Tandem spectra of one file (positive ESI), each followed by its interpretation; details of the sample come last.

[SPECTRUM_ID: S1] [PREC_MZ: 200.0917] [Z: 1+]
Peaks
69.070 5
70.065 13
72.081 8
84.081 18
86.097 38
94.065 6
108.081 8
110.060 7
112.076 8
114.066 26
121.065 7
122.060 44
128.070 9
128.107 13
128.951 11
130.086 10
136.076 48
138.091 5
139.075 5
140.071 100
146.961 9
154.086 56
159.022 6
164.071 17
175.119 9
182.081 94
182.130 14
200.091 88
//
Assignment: Ion C9H14NO4+, likely [M+H]+ of C9H13NO4; structure open. It comes off at 0.5 min.
Assigned peaks: 69.070: C5H9+ | 70.065: C4H8N+ | 72.081: C4H10N+ | 84.081: C5H10N+ | 86.097: C5H12N+ | 94.065: C6H8N+ | 108.081: C7H10N+ | 110.060: C6H8NO+ | 112.076: C6H10NO+ | 121.065: C8H9O+ | 122.060: C7H8NO+ | 128.070: C6H10NO2+ | 128.107: C7H14NO+ | 130.086: C6H12NO2+ | 136.076: C8H10NO+ | 138.091: C8H12NO+ | 139.075: C8H11O2+ | 140.071: C7H10NO2+ | 154.086: C8H12NO2+ | 164.071: C9H10NO2+ | 182.081: C9H12NO3+ | 200.091: C9H14NO4+ precursor

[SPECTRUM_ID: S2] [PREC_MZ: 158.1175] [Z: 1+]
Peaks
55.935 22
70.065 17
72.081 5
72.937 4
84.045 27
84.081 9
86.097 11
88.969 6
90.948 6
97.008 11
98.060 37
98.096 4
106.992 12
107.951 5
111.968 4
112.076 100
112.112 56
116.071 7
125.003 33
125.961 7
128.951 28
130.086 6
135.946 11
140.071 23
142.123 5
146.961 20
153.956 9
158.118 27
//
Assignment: Ion formula C8H16NO2+; adduct and structure open. It comes off at 0.5 min.
Assigned peaks: 70.065: C4H8N+ | 72.081: C4H10N+ | 84.045: C4H6NO+ | 84.081: C5H10N+ | 86.097: C5H12N+ | 98.060: C5H8NO+ | 98.096: C6H12N+ | 112.076: C6H10NO+ | 112.112: C7H14N+ | 116.071: C5H10NO2+ | 130.086: C6H12NO2+ | 158.118: C8H16NO2+ precursor

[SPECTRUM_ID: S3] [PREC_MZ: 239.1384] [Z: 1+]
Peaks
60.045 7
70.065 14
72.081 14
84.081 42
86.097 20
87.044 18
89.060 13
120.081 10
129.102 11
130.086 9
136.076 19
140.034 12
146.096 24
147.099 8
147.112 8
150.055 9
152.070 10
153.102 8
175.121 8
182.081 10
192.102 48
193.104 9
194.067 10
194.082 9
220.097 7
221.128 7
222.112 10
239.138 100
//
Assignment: Best ion formula, uncertain: C12H19N2O3+. It comes off at 0.5 min.
Assigned peaks: 60.045: C2H6NO+ | 70.065: C4H8N+ | 72.081: C4H10N+ | 84.081: C5H10N+ | 86.097: C5H12N+ | 87.044: C4H7O2+ | 120.081: C8H10N+ | 129.102: C6H13N2O+ | 130.086: C6H12NO2+ | 136.076: C8H10NO+ | 140.034: C6H6NO3+ | 146.096: C10H12N+ | 147.112: C6H15N2O2+ | 150.055: C8H8NO2+ | 152.070: C8H10NO2+ | 153.102: C8H13N2O+ | 182.081: C9H12NO3+ | 192.102: C11H14NO2+ | 194.082: C10H12NO3+ | 221.128: C12H17N2O2+ | 222.112: C12H16NO3+ | 239.138: C12H19N2O3+ precursor

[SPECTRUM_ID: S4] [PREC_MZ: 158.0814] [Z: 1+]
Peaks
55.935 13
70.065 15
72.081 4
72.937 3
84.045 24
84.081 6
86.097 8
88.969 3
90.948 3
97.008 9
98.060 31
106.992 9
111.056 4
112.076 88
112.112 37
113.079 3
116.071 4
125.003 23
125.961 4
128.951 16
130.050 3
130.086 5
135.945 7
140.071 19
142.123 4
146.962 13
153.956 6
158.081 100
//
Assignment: Ion formula C7H12NO3+; adduct and structure open. It comes off at 0.5 min.
Assigned peaks: 70.065: C4H8N+ | 72.081: C4H10N+ | 84.045: C4H6NO+ | 84.081: C5H10N+ | 86.097: C5H12N+ | 98.060: C5H8NO+ | 112.076: C6H10NO+ | 116.071: C5H10NO2+ | 130.086: C6H12NO2+ | 140.071: C7H10NO2+ | 158.081: C7H12NO3+ precursor

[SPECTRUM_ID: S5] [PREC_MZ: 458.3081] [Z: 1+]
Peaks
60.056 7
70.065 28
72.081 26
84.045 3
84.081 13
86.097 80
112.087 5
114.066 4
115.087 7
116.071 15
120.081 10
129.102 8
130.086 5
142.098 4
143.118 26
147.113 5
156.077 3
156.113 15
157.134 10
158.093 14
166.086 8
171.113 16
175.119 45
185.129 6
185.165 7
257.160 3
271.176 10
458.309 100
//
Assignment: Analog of leucylisoleucylarginine (CCC(C)C(NC(=O)C(N)CC(C)C)C(=O)NC(CCCN=C(N)N)C(=O)O); mass difference +57.0215, +C2H3NO. Ion C20H40N7O5+, neutral C20H39N7O5. The formula is firmer than the structure. It comes off at 0.5 min.
Assigned peaks: 70.065: C4H8N+ | 72.081: C4H10N+ | 84.045: C4H6NO+ | 84.081: C5H10N+ | 86.097: C5H12N+ | 112.087: C5H10N3+ | 114.066: C4H8N3O+ | 115.087: C5H11N2O+ | 116.071: C5H10NO2+ | 120.081: C8H10N+ | 129.102: C6H13N2O+ | 130.086: C6H12NO2+ | 143.118: C7H15N2O+ | 147.113: C6H15N2O2+ | 156.077: C6H10N3O2+ | 156.113: C7H14N3O+ | 158.093: C6H12N3O2+ | 166.086: C9H12NO2+ | 175.119: C6H15N4O2+ | 271.176: C12H23N4O3+ | 458.309: C20H40N7O5+ precursor

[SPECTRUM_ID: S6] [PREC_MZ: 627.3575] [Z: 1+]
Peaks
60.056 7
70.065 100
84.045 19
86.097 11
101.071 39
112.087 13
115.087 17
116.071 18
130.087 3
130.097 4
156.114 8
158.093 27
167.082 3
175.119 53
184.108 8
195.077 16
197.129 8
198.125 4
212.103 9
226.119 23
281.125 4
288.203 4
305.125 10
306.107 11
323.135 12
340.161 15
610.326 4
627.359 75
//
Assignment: Ion C26H47N10O8+, likely [M+H]+ of C26H46N10O8; structure open. Class: Polypeptides. It comes off at 0.5 min.
Assigned peaks: 70.065: C4H8N+ | 84.045: C4H6NO+ | 86.097: C5H12N+ | 101.071: C4H9N2O+ | 112.087: C5H10N3+ | 115.087: C5H11N2O+ | 116.071: C5H10NO2+ | 130.097: C5H12N3O+ | 156.114: C7H14N3O+ | 158.093: C6H12N3O2+ | 175.119: C6H15N4O2+ | 184.108: C8H14N3O2+ | 195.077: C9H11N2O3+ | 197.129: C10H17N2O2+ | 212.103: C9H14N3O3+ | 226.119: C10H16N3O3+ | 288.203: C12H26N5O3+ | 627.359: C26H47N10O8+ precursor

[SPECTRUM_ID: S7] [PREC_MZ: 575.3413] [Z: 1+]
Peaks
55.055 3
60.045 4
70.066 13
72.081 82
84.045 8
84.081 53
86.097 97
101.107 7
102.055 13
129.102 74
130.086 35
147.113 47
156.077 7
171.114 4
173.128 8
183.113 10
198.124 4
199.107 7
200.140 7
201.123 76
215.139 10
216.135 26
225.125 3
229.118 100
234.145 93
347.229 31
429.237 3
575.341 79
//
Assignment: Ion C25H47N6O9+, likely [M+H]+ of C25H46N6O9; structure open. Class: Carboxylic acids and derivatives. It comes off at 0.5 min.
Chance of each structure for C25H46N6O9 [M+H]+: CCC(C)C(NC(=O)C(CCC(=O)O)NC(=O)C(N)C(C)C)C(=O)NC(CO)C(=O)NC(CCCCN)C(=O)O (in silico) (0.13) | not listed (0.87)
Assigned peaks: 70.066: C4H8N+ | 72.081: C4H10N+ | 84.045: C4H6NO+ | 84.081: C5H10N+ | 86.097: C5H12N+ | 101.107: C5H13N2+ | 102.055: C4H8NO2+ | 129.102: C6H13N2O+ | 130.086: C6H12NO2+ | 147.113: C6H15N2O2+ | 156.077: C6H10N3O2+ | 171.114: C8H15N2O2+ | 173.128: C8H17N2O2+ | 183.113: C9H15N2O2+ | 198.124: C9H16N3O2+ | 199.107: C9H15N2O3+ | 200.140: C9H18N3O2+ | 201.123: C9H17N2O3+ | 215.139: C10H19N2O3+ | 216.135: C9H18N3O3+ | 229.118: C10H17N2O4+ | 234.145: C9H20N3O4+ | 347.229: C15H31N4O5+ | 575.341: C25H47N6O9+ precursor

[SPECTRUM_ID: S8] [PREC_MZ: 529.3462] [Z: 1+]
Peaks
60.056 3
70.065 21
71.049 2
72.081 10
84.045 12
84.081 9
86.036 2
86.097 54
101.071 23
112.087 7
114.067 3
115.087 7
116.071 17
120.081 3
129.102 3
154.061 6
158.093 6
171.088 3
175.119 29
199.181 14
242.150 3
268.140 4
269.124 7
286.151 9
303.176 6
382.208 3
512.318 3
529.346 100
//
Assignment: Ion C23H45N8O6+, likely [M+H]+ of C23H44N8O6; structure open. Class: Polypeptides. It comes off at 0.6 min.
Assigned peaks: 70.065: C4H8N+ | 71.049: C4H7O+ | 72.081: C4H10N+ | 84.045: C4H6NO+ | 84.081: C5H10N+ | 86.097: C5H12N+ | 101.071: C4H9N2O+ | 112.087: C5H10N3+ | 114.067: C4H8N3O+ | 115.087: C5H11N2O+ | 116.071: C5H10NO2+ | 120.081: C8H10N+ | 129.102: C6H13N2O+ | 154.061: C6H8N3O2+ | 158.093: C6H12N3O2+ | 171.088: C6H11N4O2+ | 175.119: C6H15N4O2+ | 199.181: C11H23N2O+ | 242.150: C11H20N3O3+ | 268.140: C11H18N5O3+ | 269.124: C11H17N4O4+ | 286.151: C11H20N5O4+ | 382.208: C17H28N5O5+ | 512.318: C23H42N7O6+ | 529.346: C23H45N8O6+ precursor

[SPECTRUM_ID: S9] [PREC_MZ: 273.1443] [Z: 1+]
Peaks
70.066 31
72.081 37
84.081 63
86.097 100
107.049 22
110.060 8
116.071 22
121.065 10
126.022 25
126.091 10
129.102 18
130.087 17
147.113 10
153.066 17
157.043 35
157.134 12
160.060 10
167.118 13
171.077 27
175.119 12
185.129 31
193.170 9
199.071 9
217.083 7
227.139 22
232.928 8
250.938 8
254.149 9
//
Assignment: Ion C12H21N2O5+, likely [M+H]+ of C12H20N2O5; structure open. Class: Carboxylic acids and derivatives. It comes off at 0.6 min.
Assigned peaks: 70.066: C4H8N+ | 72.081: C4H10N+ | 84.081: C5H10N+ | 86.097: C5H12N+ | 107.049: C7H7O+ | 110.060: C6H8NO+ | 116.071: C5H10NO2+ | 121.065: C8H9O+ | 126.091: C7H12NO+ | 129.102: C6H13N2O+ | 130.087: C6H12NO2+ | 147.113: C6H15N2O2+ | 153.066: C7H9N2O2+ | 157.134: C8H17N2O+ | 160.060: C6H10NO4+ | 167.118: C9H15N2O+ | 171.077: C7H11N2O3+ | 185.129: C9H17N2O2+ | 199.071: C8H11N2O4+ | 217.083: C8H13N2O5+ | 227.139: C11H19N2O3+

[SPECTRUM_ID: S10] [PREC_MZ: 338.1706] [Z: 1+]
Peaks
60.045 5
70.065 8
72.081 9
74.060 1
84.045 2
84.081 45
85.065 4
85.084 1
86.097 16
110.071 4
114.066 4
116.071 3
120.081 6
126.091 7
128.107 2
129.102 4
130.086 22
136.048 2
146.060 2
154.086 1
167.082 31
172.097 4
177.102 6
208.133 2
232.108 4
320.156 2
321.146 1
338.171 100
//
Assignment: Best ion formula, uncertain: C16H24N3O5+. It comes off at 0.6 min.
Assigned peaks: 60.045: C2H6NO+ | 70.065: C4H8N+ | 72.081: C4H10N+ | 84.081: C5H10N+ | 85.065: C5H9O+ | 86.097: C5H12N+ | 110.071: C5H8N3+ | 114.066: C4H8N3O+ | 116.071: C5H10NO2+ | 120.081: C8H10N+ | 126.091: C7H12NO+ | 129.102: C6H13N2O+ | 130.086: C6H12NO2+ | 167.082: C8H11N2O2+ | 172.097: C8H14NO3+ | 177.102: C10H13N2O+ | 232.108: C12H14N3O2+ | 338.171: C16H24N3O5+ precursor

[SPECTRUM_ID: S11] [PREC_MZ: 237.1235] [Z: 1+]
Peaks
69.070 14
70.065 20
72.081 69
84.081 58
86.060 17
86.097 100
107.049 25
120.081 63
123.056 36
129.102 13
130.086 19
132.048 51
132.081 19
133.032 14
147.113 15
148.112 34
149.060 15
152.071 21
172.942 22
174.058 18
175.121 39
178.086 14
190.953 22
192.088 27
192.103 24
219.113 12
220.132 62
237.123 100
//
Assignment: Ion formula C12H17N2O3+; adduct and structure open. It comes off at 0.7 min.
Assigned peaks: 69.070: C5H9+ | 70.065: C4H8N+ | 72.081: C4H10N+ | 84.081: C5H10N+ | 86.060: C4H8NO+ | 86.097: C5H12N+ | 107.049: C7H7O+ | 120.081: C8H10N+ | 123.056: C6H7N2O+ | 129.102: C6H13N2O+ | 130.086: C6H12NO2+ | 132.081: C9H10N+ | 148.112: C10H14N+ | 149.060: C9H9O2+ | 152.071: C8H10NO2+ | 178.086: C10H12NO2+ | 192.103: C11H14NO2+ | 219.113: C12H15N2O2+ | 237.123: C12H17N2O3+ precursor

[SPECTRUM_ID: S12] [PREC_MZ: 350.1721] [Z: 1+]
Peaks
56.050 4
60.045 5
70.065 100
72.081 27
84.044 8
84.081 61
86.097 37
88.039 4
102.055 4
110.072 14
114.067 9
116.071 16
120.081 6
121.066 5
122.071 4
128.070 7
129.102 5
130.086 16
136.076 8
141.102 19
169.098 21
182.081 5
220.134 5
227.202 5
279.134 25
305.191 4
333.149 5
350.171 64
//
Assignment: Ion C17H24N3O5+, likely [M+H]+ of C17H23N3O5; structure open. It comes off at 0.7 min.
Chance of each structure for C17H23N3O5 [M+H]+: Ala-Pro-Tyr, CC(N)C(=O)N1CCCC1C(=O)NC(Cc1ccc(O)cc1)C(=O)O (0.10) | not listed (0.90)
Assigned peaks: 56.050: C3H6N+ | 60.045: C2H6NO+ | 70.065: C4H8N+ | 72.081: C4H10N+ | 84.044: C4H6NO+ | 84.081: C5H10N+ | 86.097: C5H12N+ | 102.055: C4H8NO2+ | 110.072: C5H8N3+ | 114.067: C4H8N3O+ | 116.071: C5H10NO2+ | 120.081: C8H10N+ | 121.066: C8H9O+ | 122.071: C6H8N3+ | 128.070: C6H10NO2+ | 129.102: C6H13N2O+ | 130.086: C6H12NO2+ | 136.076: C8H10NO+ | 141.102: C7H13N2O+ | 169.098: C8H13N2O2+ | 182.081: C9H12NO3+ | 220.134: C13H18NO2+ | 279.134: C14H19N2O4+ | 350.171: C17H24N3O5+ precursor

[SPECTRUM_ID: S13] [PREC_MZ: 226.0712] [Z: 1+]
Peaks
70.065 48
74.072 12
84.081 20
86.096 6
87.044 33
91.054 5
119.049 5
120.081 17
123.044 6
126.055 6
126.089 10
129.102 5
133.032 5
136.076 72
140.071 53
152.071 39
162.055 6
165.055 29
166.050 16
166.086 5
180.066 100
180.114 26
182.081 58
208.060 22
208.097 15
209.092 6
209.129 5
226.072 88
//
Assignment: Ion C10H12NO5+, likely [M+H]+ of C10H11NO5; structure open. It comes off at 0.7 min.
Assigned peaks: 70.065: C4H8N+ | 87.044: C4H7O2+ | 91.054: C7H7+ | 119.049: C8H7O+ | 120.081: C8H10N+ | 123.044: C7H7O2+ | 126.055: C6H8NO2+ | 136.076: C8H10NO+ | 140.071: C7H10NO2+ | 152.071: C8H10NO2+ | 162.055: C9H8NO2+ | 165.055: C9H9O3+ | 166.050: C8H8NO3+ | 180.066: C9H10NO3+ | 182.081: C9H12NO3+ | 208.060: C10H10NO4+ | 226.072: C10H12NO5+ precursor

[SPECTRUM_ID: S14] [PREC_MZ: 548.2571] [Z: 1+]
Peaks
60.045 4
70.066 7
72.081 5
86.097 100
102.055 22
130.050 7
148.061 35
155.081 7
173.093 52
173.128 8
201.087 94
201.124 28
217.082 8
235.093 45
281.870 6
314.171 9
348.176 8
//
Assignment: Ion C22H38N5O11+, likely [M+H]+ of C22H37N5O11; structure open. Class: Polypeptides. It comes off at 0.8 min.
Assigned peaks: 60.045: C2H6NO+ | 70.066: C4H8N+ | 72.081: C4H10N+ | 86.097: C5H12N+ | 102.055: C4H8NO2+ | 130.050: C5H8NO3+ | 148.061: C5H10NO4+ | 155.081: C7H11N2O2+ | 173.093: C7H13N2O3+ | 173.128: C8H17N2O2+ | 201.087: C8H13N2O4+ | 201.124: C9H17N2O3+ | 217.082: C8H13N2O5+ | 235.093: C8H15N2O6+ | 314.171: C14H24N3O5+ | 348.176: C14H26N3O7+

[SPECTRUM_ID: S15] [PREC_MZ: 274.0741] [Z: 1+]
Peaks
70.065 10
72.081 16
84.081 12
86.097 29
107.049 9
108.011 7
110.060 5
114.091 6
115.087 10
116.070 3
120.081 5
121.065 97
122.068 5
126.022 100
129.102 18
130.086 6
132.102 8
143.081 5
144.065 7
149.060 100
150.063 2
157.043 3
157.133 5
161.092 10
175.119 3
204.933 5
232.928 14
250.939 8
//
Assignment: Ion C11H16NO5S+, likely [M+H]+ of C11H15NO5S; structure open. Class: Fatty Acyls. It comes off at 0.8 min.
Chance of each structure for C11H15NO5S [M+H]+: O=C(CCc1cccc(O)c1)NCCS(=O)(=O)O (in silico) (0.19) | not listed (0.81)
Assigned peaks: 70.065: C4H8N+ | 72.081: C4H10N+ | 84.081: C5H10N+ | 86.097: C5H12N+ | 107.049: C7H7O+ | 108.011: C2H6NO2S+ | 110.060: C6H8NO+ | 114.091: C6H12NO+ | 120.081: C8H10N+ | 121.065: C8H9O+ | 126.022: C2H8NO3S+ | 130.086: C6H12NO2+ | 144.065: C6H10NO3+ | 149.060: C9H9O2+

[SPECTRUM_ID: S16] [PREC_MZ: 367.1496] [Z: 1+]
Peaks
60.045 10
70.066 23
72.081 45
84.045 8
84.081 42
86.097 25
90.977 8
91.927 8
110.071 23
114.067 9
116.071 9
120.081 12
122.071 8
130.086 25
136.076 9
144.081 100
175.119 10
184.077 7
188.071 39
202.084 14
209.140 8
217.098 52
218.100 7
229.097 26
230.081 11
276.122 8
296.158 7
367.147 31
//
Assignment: Ion C17H23N2O7+, likely [M+H]+ of C17H22N2O7; structure open. It comes off at 0.8 min.
Chance of each structure for C17H22N2O7 [M+H]+: Tryptophan 2-C-mannoside, NC(Cc1c(C2OC(CO)C(O)C(O)C2O)[nH]c2ccccc12)C(=O)O (0.21) | O=C(O)C1Cc2c([nH]c3ccccc23)C(C(O)C(O)C(O)C(O)CO)N1 (0.08) | 1-beta-D-Glucopyranosyl-L-tryptophan, NC(Cc1cn(C2OC(CO)C(O)C(O)C2O)c2ccccc12)C(=O)O (0.03) | not listed (0.68)
Assigned peaks: 60.045: C2H6NO+ | 70.066: C4H8N+ | 72.081: C4H10N+ | 84.045: C4H6NO+ | 84.081: C5H10N+ | 86.097: C5H12N+ | 116.071: C5H10NO2+ | 120.081: C8H10N+ | 130.086: C6H12NO2+ | 136.076: C8H10NO+ | 144.081: C10H10N+ | 188.071: C11H10NO2+ | 217.098: C12H13N2O2+ | 229.097: C13H13N2O2+ | 230.081: C13H12NO3+ | 276.122: C15H18NO4+ | 367.147: C17H23N2O7+ precursor

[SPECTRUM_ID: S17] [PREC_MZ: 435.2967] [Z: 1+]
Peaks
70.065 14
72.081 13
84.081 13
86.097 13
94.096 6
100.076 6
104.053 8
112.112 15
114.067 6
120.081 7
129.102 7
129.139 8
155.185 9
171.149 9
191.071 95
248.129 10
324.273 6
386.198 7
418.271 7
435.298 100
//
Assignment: Best formula C23H38N4O4 as [M+H]+; not identified further. It comes off at 0.9 min.
Assigned peaks: 70.065: C4H8N+ | 72.081: C4H10N+ | 84.081: C5H10N+ | 86.097: C5H12N+ | 100.076: C5H10NO+ | 112.112: C7H14N+ | 114.067: C4H8N3O+ | 120.081: C8H10N+ | 129.102: C6H13N2O+ | 129.139: C7H17N2+ | 171.149: C9H19N2O+ | 191.071: C11H11O3+ | 248.129: C14H18NO3+ | 418.271: C23H36N3O4+ | 435.298: C23H39N4O4+ precursor

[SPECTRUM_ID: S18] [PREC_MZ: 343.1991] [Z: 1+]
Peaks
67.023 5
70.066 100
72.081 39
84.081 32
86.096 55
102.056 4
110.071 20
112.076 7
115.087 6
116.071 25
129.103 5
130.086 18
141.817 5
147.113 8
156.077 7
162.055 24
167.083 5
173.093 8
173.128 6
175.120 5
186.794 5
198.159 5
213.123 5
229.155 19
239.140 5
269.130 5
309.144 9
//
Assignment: Ion C15H27N4O5+, likely [M+H]+ of C15H26N4O5; structure open. It comes off at 0.9 min.
Assigned peaks: 70.066: C4H8N+ | 72.081: C4H10N+ | 84.081: C5H10N+ | 86.096: C5H12N+ | 102.056: C4H8NO2+ | 110.071: C5H8N3+ | 112.076: C6H10NO+ | 115.087: C5H11N2O+ | 116.071: C5H10NO2+ | 129.103: C6H13N2O+ | 130.086: C6H12NO2+ | 147.113: C6H15N2O2+ | 156.077: C6H10N3O2+ | 162.055: C9H8NO2+ | 167.083: C8H11N2O2+ | 173.093: C7H13N2O3+ | 173.128: C8H17N2O2+ | 175.120: C6H15N4O2+ | 198.159: C10H20N3O+ | 213.123: C10H17N2O3+ | 229.155: C11H21N2O3+ | 239.140: C12H19N2O3+

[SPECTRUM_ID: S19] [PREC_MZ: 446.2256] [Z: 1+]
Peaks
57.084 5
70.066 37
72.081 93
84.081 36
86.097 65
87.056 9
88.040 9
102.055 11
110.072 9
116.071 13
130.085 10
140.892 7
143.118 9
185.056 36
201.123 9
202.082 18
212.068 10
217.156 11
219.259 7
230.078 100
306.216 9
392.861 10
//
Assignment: Ion C18H32N5O8+, likely [M+H]+ of C18H31N5O8; structure open. Class: Polypeptides. It comes off at 0.9 min.
Chance of each structure for C18H31N5O8 [M+H]+: CC(C)C(NC(=O)C(NC(=O)C(CC(N)=O)NC(=O)C(N)CC(=O)O)C(C)C)C(=O)O (in silico) (0.18) | not listed (0.82)
Assigned peaks: 70.066: C4H8N+ | 72.081: C4H10N+ | 84.081: C5H10N+ | 86.097: C5H12N+ | 87.056: C3H7N2O+ | 88.040: C3H6NO2+ | 102.055: C4H8NO2+ | 110.072: C5H8N3+ | 116.071: C5H10NO2+ | 130.085: C6H12NO2+ | 143.118: C7H15N2O+ | 185.056: C7H9N2O4+ | 201.123: C9H17N2O3+ | 202.082: C7H12N3O4+ | 212.068: C8H10N3O4+ | 217.156: C10H21N2O3+ | 230.078: C8H12N3O5+

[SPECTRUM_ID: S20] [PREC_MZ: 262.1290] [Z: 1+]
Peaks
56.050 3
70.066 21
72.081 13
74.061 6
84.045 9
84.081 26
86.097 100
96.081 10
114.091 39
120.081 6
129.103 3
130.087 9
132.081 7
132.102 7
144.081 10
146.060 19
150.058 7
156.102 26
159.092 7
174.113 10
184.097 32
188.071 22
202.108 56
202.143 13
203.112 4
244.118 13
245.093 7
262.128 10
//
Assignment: Ion C11H20NO6+, likely [M+H]+ of C11H19NO6; structure open. It comes off at 0.9 min.
Assigned peaks: 70.066: C4H8N+ | 72.081: C4H10N+ | 74.061: C3H8NO+ | 84.045: C4H6NO+ | 84.081: C5H10N+ | 86.097: C5H12N+ | 96.081: C6H10N+ | 114.091: C6H12NO+ | 120.081: C8H10N+ | 130.087: C6H12NO2+ | 132.081: C9H10N+ | 132.102: C6H14NO2+ | 144.081: C10H10N+ | 146.060: C9H8NO+ | 156.102: C8H14NO2+ | 174.113: C8H16NO3+ | 184.097: C9H14NO3+ | 202.108: C9H16NO4+ | 244.118: C11H18NO5+ | 262.128: C11H20NO6+ precursor

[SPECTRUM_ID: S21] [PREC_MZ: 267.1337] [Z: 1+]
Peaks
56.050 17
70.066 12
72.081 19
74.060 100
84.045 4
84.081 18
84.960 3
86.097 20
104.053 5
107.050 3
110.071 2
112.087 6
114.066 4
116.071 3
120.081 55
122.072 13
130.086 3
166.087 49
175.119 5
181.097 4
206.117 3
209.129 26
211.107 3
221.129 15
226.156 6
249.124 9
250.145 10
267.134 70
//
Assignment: C13H18N2O4, [M+H]+: H-Thr-Phe-OH or an isomer (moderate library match). CC(O)C(N)C(=O)NC(Cc1ccccc1)C(=O)O. Class: Organic acids and derivatives > Carboxylic acids and derivatives. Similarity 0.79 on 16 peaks. It comes off at 1.0 min.
Assigned peaks: 56.050: C3H6N+ | 70.066: C4H8N+ | 72.081: C4H10N+ | 74.060: C3H8NO+ | 84.045: C4H6NO+ | 84.081: C5H10N+ | 86.097: C5H12N+ | 116.071: C5H10NO2+ | 120.081: C8H10N+ | 130.086: C6H12NO2+ | 166.087: C9H12NO2+ | 221.129: C12H17N2O2+ | 249.124: C13H17N2O3+ | 267.134: C13H19N2O4+ precursor

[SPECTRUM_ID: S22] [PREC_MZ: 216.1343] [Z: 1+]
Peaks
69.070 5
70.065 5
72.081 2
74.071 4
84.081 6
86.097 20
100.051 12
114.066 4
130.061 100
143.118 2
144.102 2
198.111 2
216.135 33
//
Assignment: Ion formula C9H18N3O3+; adduct and structure open. This ion alone may not settle the call. It comes off at 1.0 min.
Assigned peaks: 69.070: C5H9+ | 70.065: C4H8N+ | 84.081: C5H10N+ | 86.097: C5H12N+ | 100.051: C3H6N3O+ | 114.066: C4H8N3O+ | 130.061: C4H8N3O2+ | 216.135: C9H18N3O3+ precursor
